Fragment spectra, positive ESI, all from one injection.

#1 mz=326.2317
(76.039, 100) = C2H6NO2+
(95.085, 69) = C7H11+
(99.044, 67) = C5H7O2+
(71.049, 61) = C4H7O+
(81.070, 53) = C6H9+
(107.085, 52) = C8H11+
(125.096, 45) = C8H13O+
(215.179, 43) = C16H23+ (C2H9NO4 lost)
(93.070, 43) = C7H9+
(121.101, 43) = C9H13+
(135.117, 41) = C10H15+ (C8H17NO4 lost)
(233.190, 41) = C16H25O+ (C2H7NO3 lost)
(123.080, 41) = C8H11O+
(119.085, 36) = C9H11+
(147.116, 36) = C11H15+ (C7H17NO4 lost)
(109.065, 34) = C7H9O+
(109.101, 33) = C8H13+
(85.065, 31) = C5H9O+
(99.080, 31) = C6H11O+
(151.111, 30) = C10H15O+ (C8H17NO3 lost)
(149.132, 30) = C11H17+ (C7H15NO4 lost)
(163.111, 30) = C11H15O+ (C7H17NO3 lost)
Annotation: Ion formula C18H32NO4+; adduct and structure open. Class: Carboxylic acids and derivatives. Estimated probability 0.99. RT 248 s.

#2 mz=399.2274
(399.228, 100) = C23H31N2O4+ (precursor)
(174.091, 30) = C11H12NO+
(226.143, 18) = C12H20NO3+ (C11H11NO lost)
(238.143, 16) = C13H20NO3+ (C10H11NO lost)
(99.044, 6)
(123.080, 5)
(110.096, 5) = C7H12N+
(175.096, 5)
(367.201, 4) = C22H27N2O3+ (CH4O lost)
(213.112, 4)
(83.085, 3)
(81.070, 3)
(95.085, 3)
(200.106, 3) = C13H14NO+ (C10H17NO3 lost)
(111.080, 2)
(125.096, 2)
(71.049, 2)
(123.042, 2)
(168.101, 2) = C9H14NO2+
(183.101, 2)
(115.039, 2)
(167.070, 2)
Annotation: Level 3: C23H30N2O4 | [M+H]+ | Mitragynine or isomer | CCC1CN2CCc3c([nH]c4cccc(OC)c34)C2CC1C(=COC)C(=O)OC. Belongs to Alkaloids and derivatives > Corynanthean-type alkaloids. RT 257 s.

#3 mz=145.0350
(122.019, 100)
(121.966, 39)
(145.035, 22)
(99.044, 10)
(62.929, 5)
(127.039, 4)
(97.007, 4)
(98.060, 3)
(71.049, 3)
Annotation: No confident match or formula. RT 265 s.

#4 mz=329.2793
(84.081, 100) = C5H10N+
(329.279, 34) = C18H37N2O3+ (precursor)
(266.247, 17) = C17H32NO+ (CH5NO2 lost)
(91.054, 13) = C7H7+
(130.086, 13) = C6H12NO2+ (C12H25NO lost)
(147.113, 8) = C6H15N2O2+ (C12H22O lost)
(240.232, 6)
(95.085, 5) = C7H11+
(129.102, 4) = C6H13N2O+
(99.044, 4)
(81.070, 4) = C6H9+
(109.101, 4) = C8H13+
(99.081, 3)
(123.080, 3)
(83.085, 3) = C6H11+
(125.096, 3)
Annotation: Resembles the [M+H]+ spectrum of FA 18:4 amide of lysine (m/z 405.3112); the precursor differs by -C6H4. 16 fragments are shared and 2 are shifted. So [M+H]+ of C18H36N2O3. The scaffold is a hypothesis. RT 307 s.

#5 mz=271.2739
(240.232, 100) = C15H30NO+ (CH5N lost)
(271.274, 42) = C16H35N2O+ (precursor)
(254.248, 11) = C16H32NO+ (NH3 lost)
(241.235, 10)
(95.085, 6) = C7H11+ (C9H24N2O lost)
(81.070, 5) = C6H9+ (C10H26N2O lost)
(109.101, 5) = C8H13+ (C8H22N2O lost)
(211.075, 4)
(133.101, 4) = C10H13+ (C6H22N2O lost)
(201.054, 4)
(183.080, 4)
(72.081, 3)
(151.112, 3)
(57.070, 3)
(67.054, 3)
Annotation: Ion C16H35N2O+, likely [M+H]+ of C16H34N2O; structure open. Estimated probability 0.97. RT 310 s.
Ranked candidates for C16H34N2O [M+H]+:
- N-[3-(methylamino)propyl]dodecanamide, CCCCCCCCCCCC(=O)NCCCNC, p=49%
- not listed, p=51%

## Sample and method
Source given for the study: built environment
MS platform: Q Exactive
Sample: surface location: floor_Lab; setting: research building; method: C18 positive ESI Q Exactive Plus; extract: 50% ethanol; material: linoleum surface swab
Project: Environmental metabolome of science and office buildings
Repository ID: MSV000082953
